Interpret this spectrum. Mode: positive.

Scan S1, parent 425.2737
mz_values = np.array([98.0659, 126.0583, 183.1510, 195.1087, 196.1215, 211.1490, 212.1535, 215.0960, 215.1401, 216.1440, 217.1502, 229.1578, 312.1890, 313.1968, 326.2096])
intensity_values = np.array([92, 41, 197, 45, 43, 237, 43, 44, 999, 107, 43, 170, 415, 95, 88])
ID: Likely formula C21H36N4O5 ([M+H]+, ion C21H37N4O5+). Estimated probability 0.93. Eluted at 2.8 min.
Peaks:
- 195.1087 = C5H15N4O4+
- 211.1490 = C16H19+
- 215.1401 = C10H19N2O3+
- 229.1578 = C16H21O+
Candidates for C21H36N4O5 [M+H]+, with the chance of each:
- CCC(C)C(N)C(=O)N1CCCC1C(=O)N1CCCC1C(=O)NC(C(=O)O)C(C)C (in silico) 0.09
- CC(C)CC(N)C(=O)N1CCCC1C(=O)N1CCCC1C(=O)NC(C(=O)O)C(C)C (in silico) 0.05
- none of these 0.86

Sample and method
Source given for the study: animalia
MS platform: maXis
Preparation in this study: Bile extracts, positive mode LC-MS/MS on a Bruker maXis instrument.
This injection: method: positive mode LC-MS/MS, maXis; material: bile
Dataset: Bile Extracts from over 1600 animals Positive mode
Keywords: Bile Acids, Animals, Bile Salts
